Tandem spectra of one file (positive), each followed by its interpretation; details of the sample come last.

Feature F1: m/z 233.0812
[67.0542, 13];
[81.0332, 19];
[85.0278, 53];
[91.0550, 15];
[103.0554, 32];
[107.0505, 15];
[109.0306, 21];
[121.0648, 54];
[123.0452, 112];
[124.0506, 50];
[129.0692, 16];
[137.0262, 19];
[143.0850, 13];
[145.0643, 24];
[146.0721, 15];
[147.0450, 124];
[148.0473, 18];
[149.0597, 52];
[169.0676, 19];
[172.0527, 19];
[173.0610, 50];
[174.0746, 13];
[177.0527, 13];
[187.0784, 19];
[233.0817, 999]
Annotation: Composition C13H13O4+; not identified further. Elutes at 161 s.
Assigned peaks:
  67.0542 = C5H7+
  81.0332 = C5H5O+
  91.0550 = C7H7+
  103.0554 = C8H7+
  107.0505 = C7H7O+
  121.0648 = C8H9O+
  147.0450 = C9H7O2+ (loss of C4H6O2)
  149.0597 = C9H9O2+ (loss of C4H4O2)
  172.0527 = C11H8O2+•
  173.0610 = C11H9O2+ (loss of C2H4O2)
  233.0817 = C13H13O4+ precursor
Structure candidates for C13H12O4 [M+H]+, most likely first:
  2-[(3,5-dihydroxyphenyl)methyl]-6-methylpyran-4-one, Cc1cc(=O)cc(Cc2cc(O)cc(O)c2)o1: 0.11
  other: 0.89

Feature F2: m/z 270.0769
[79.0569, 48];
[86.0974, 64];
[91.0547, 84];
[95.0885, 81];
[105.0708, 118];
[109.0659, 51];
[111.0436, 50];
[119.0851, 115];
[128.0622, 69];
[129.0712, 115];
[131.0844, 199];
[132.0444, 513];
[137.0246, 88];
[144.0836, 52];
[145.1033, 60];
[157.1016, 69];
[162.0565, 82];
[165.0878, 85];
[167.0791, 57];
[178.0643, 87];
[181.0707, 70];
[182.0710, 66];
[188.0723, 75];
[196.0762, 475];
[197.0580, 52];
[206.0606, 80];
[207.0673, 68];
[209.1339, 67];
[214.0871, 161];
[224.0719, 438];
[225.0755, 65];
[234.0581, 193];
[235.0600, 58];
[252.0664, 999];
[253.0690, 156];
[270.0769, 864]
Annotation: C15H12NO4+; most likely C15H11NO4 as [M+H]+. No structure assigned. Elutes at 172 s.
Assigned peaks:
  91.0547 = C7H7+
  111.0436 = C6H7O2+
  129.0712 = C10H9+
  132.0444 = C8H6NO+
  137.0246 = C7H5O3+
  162.0565 = C9H8NO2+
  188.0723 = C11H10NO2+ (loss of C4H2O2)
  196.0762 = C13H10NO+ (loss of C2H2O3)
  206.0606 = C14H8NO+ (loss of CH2O2 + H2O)
  214.0871 = C13H12NO2+ (loss of C2O2)
  224.0719 = C14H10NO2+ (loss of CH2O2)
  252.0664 = C15H10NO3+ (loss of H2O)
  270.0769 = C15H12NO4+ precursor
Structure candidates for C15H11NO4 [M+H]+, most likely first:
  O=C1Nc2ccc(O)cc2C1=Cc1ccc(O)c(O)c1: 0.36
  3-[(3,4,5-trihydroxyphenyl)methylidene]-1H-indol-2-one, O=C1Nc2ccccc2C1=Cc1cc(O)c(O)c(O)c1: 0.09
  2-(3,4-dihydroxyphenyl)-3-hydroxy-1H-quinolin-4-one, O=c1c(O)c(-c2ccc(O)c(O)c2)[nH]c2ccccc12: 0.04
  3-[(2,3,4-trihydroxyphenyl)methylidene]-1H-indol-2-one, O=C1Nc2ccccc2C1=Cc1ccc(O)c(O)c1O: 0.04
  other: 0.47

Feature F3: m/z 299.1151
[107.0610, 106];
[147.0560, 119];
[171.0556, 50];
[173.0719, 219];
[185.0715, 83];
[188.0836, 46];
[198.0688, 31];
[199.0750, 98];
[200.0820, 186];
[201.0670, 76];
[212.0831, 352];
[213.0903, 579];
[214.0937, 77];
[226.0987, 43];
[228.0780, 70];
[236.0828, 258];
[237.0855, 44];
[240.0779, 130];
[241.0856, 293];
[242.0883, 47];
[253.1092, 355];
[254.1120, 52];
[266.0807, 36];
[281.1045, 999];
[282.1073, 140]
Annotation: C15H15N4O3+; most likely C15H14N4O3 as [M+H]+. No structure assigned. Elutes at 183 s.
Assigned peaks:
  107.0610 = C6H7N2+
  147.0560 = C8H7N2O+
  171.0556 = C10H7N2O+
  173.0719 = C10H9N2O+
  185.0715 = C11H9N2O+
  188.0836 = C10H10N3O+
  200.0820 = C11H10N3O+ (loss of C4H5NO2)
  201.0670 = C11H9N2O2+ (loss of C4H6N2O)
  212.0831 = C12H10N3O+ (loss of C3H5NO2)
  213.0903 = C12H11N3O+•
  226.0987 = C13H12N3O+ (loss of C2H3NO2)
  228.0780 = C12H10N3O2+ (loss of C3H5NO)
  236.0828 = C14H10N3O+ (loss of CH5NO2)
  240.0779 = C13H10N3O2+ (loss of C2H5NO)
  241.0856 = C13H11N3O2+•
  253.1092 = C14H13N4O+ (loss of CH2O2)
  281.1045 = C15H13N4O2+ (loss of H2O)
Structure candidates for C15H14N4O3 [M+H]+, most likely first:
  CC1(O)NC(=O)C(CCC#N)n2c1nc1ccccc1c2=O (in silico): 0.12
  other: 0.88

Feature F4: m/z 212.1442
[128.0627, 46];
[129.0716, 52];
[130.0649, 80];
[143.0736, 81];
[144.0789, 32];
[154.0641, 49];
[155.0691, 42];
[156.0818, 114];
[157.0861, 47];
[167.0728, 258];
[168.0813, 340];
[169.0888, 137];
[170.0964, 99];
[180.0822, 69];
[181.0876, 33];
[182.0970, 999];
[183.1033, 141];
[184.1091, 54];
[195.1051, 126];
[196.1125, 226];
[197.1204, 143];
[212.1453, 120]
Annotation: Composition C15H18N+; not identified further. Elutes at 185 s.
Assigned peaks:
  130.0649 = C9H8N+ (loss of C6H10)
  156.0818 = C11H10N+ (loss of C4H8)
  168.0813 = C12H10N+ (loss of C3H8)
  169.0888 = C12H11N+•
  170.0964 = C12H12N+ (loss of C3H6)
  182.0970 = C13H12N+ (loss of C2H6)
  196.1125 = C14H14N+ (loss of CH4)
  197.1204 = C14H15N+•
  212.1453 = C15H18N+ precursor

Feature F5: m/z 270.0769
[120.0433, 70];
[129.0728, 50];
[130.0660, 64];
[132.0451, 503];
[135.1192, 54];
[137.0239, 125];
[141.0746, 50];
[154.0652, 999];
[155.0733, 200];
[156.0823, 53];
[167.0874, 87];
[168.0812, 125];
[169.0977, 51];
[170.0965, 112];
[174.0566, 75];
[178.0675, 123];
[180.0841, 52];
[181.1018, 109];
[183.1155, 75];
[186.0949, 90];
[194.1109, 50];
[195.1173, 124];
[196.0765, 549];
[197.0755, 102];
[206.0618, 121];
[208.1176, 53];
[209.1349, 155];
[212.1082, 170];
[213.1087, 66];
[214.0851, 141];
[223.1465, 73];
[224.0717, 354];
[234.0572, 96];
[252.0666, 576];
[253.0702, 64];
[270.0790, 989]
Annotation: Composition C15H12NO4+; not identified further. Elutes at 197 s.
Assigned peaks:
  130.0660 = C9H8N+
  132.0451 = C8H6NO+
  137.0239 = C7H5O3+
  154.0652 = C11H8N+
  155.0733 = C11H9N+•
  156.0823 = C11H10N+
  168.0812 = C12H10N+
  170.0965 = C12H12N+ (loss of C3O4)
  174.0566 = C10H8NO2+ (loss of C5H4O2)
  196.0765 = C13H10NO+ (loss of C2H2O3)
  206.0618 = C14H8NO+ (loss of CH2O2 + H2O)
  224.0717 = C14H10NO2+ (loss of CH2O2)
  252.0666 = C15H10NO3+ (loss of H2O)
  270.0790 = C15H12NO4+ precursor
Structure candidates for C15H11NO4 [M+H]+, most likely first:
  Cc1cccc2[nH]cc(C3=C(O)C(=O)C=C(O)C3=O)c12: 0.06
  Cc1[nH]c2ccccc2c1C1=C(O)C(=O)C=C(O)C1=O: 0.06
  other: 0.88

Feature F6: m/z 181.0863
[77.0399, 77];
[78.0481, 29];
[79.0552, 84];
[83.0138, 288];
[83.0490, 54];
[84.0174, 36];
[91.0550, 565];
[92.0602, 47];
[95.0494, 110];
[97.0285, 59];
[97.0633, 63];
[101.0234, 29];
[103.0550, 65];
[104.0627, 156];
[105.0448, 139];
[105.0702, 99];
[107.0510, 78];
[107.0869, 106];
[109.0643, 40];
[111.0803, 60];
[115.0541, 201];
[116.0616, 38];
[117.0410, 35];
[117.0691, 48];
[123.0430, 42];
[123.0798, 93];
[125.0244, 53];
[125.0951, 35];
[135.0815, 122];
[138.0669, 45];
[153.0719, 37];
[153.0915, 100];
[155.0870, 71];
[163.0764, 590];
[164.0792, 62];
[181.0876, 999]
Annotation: C10H13O3+; most likely C10H12O3 as [M+H]+. No structure assigned. Elutes at 198 s.
Assigned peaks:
  77.0399 = C6H5+
  79.0552 = C6H7+
  83.0138 = C4H3O2+ (loss of C6H10O)
  83.0490 = C5H7O+ (loss of C5H6O2)
  91.0550 = C7H7+ (loss of C3H6O3)
  95.0494 = C6H7O+ (loss of C4H6O2)
  97.0285 = C5H5O2+ (loss of C5H8O)
  101.0234 = C4H5O3+ (loss of C6H8)
  103.0550 = C8H7+ (loss of C2H6O3)
  104.0627 = C8H8+•
  105.0702 = C8H9+ (loss of C2H4O3)
  107.0869 = C8H11+ (loss of C2H2O3)
  111.0803 = C7H11O+ (loss of C3H2O2)
  115.0541 = C9H7+ (loss of CH6O3)
  125.0244 = C6H5O3+ (loss of C4H8)
  135.0815 = C9H11O+ (loss of CH2O2)
  153.0915 = C9H13O2+ (loss of CO)
  163.0764 = C10H11O2+ (loss of H2O)
  181.0876 = C10H13O3+ precursor
Structure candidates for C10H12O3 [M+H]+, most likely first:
  desmethylnectriapyrone, CC=C(C)c1cc(O)c(C)c(=O)o1: 0.21
  6-ethyl-2,4-dihydroxy-3-methylbenzaldehyde, CCc1cc(O)c(C)c(O)c1C=O: 0.05
  other: 0.74

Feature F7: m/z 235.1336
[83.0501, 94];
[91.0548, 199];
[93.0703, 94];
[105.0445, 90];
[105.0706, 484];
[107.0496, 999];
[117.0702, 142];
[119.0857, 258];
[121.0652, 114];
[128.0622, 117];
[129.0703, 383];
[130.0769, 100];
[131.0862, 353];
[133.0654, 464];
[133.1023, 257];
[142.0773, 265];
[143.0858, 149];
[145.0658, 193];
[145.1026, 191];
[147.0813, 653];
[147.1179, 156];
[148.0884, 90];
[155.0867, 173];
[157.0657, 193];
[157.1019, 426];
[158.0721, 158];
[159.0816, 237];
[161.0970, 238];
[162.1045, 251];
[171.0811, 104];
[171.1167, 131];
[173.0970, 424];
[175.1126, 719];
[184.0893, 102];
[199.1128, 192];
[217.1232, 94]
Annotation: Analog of Azuleno[6,5-b]furan-2,6(3H,4H)-dione, 3a,7,7a,8,9,9a-hexahydro-5,8-dimethyl-3-methylene-, (3aR,7aS,8S,9aR)- (C=C1C(=O)OC2CC(C)=C3CC(=O)C(C)C3CC12); mass difference -12.0000, -C. 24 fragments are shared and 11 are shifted. Likely C14H18O3, observed as [M+H]+. Treat the relationship as a lead only. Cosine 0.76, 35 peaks. Elutes at 204 s.
Assigned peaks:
  83.0501 = C5H7O+
  91.0548 = C7H7+
  93.0703 = C7H9+
  105.0706 = C8H9+
  117.0702 = C9H9+
  119.0857 = C9H11+
  121.0652 = C8H9O+
  128.0622 = C10H8+•
  129.0703 = C10H9+
  131.0862 = C10H11+
  133.0654 = C9H9O+
  133.1023 = C10H13+
  143.0858 = C11H11+ (loss of C3H8O3)
  145.0658 = C10H9O+ (loss of C4H10O2)
  145.1026 = C11H13+ (loss of C3H6O3)
  147.0813 = C10H11O+ (loss of C4H8O2)
  147.1179 = C11H15+ (loss of C3H4O3)
  155.0867 = C12H11+ (loss of C2H8O3)
  157.1019 = C12H13+ (loss of C2H6O3)
  159.0816 = C11H11O+ (loss of C3H8O2)
  161.0970 = C11H13O+ (loss of C3H6O2)
  171.0811 = C12H11O+ (loss of C2H8O2)
  171.1167 = C13H15+ (loss of CH2O2 + H2O)
  173.0970 = C12H13O+ (loss of C2H6O2)
  175.1126 = C12H15O+ (loss of C2H4O2)
  199.1128 = C14H15O+ (loss of 2 H2O)
  217.1232 = C14H17O2+ (loss of H2O)

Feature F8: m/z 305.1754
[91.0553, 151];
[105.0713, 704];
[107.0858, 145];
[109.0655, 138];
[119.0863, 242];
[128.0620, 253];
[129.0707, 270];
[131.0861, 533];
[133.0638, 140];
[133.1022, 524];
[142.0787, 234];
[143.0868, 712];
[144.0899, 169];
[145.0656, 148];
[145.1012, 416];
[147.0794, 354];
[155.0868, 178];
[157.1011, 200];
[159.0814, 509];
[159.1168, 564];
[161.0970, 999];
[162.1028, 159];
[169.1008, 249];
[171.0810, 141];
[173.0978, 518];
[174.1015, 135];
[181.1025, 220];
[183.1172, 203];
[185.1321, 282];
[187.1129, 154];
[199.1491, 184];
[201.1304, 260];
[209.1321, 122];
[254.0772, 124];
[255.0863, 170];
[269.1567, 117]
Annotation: Composition C18H25O4+; not identified further. Elutes at 207 s.
Assigned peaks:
  91.0553 = C7H7+
  105.0713 = C8H9+
  107.0858 = C8H11+
  109.0655 = C7H9O+
  119.0863 = C9H11+
  128.0620 = C10H8+•
  129.0707 = C10H9+
  131.0861 = C10H11+
  133.1022 = C10H13+
  142.0787 = C11H10+•
  143.0868 = C11H11+
  145.0656 = C10H9O+
  145.1012 = C11H13+
  155.0868 = C12H11+
  157.1011 = C12H13+
  159.0814 = C11H11O+
  159.1168 = C12H15+
  161.0970 = C11H13O+
  171.0810 = C12H11O+
  173.0978 = C12H13O+
  183.1172 = C14H15+
  187.1129 = C13H15O+
  199.1491 = C15H19+

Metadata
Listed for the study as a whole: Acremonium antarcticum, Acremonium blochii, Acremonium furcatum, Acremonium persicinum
Mass spectrometer: impact HD
Preparation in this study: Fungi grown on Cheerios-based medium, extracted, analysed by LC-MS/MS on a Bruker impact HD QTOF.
Medium: Cheerios-based medium
Method: LC-MS/MS, Bruker impact HD
Dataset: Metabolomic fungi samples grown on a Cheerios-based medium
Keywords: Metabolomic, fungi, Microbes, Cheerios
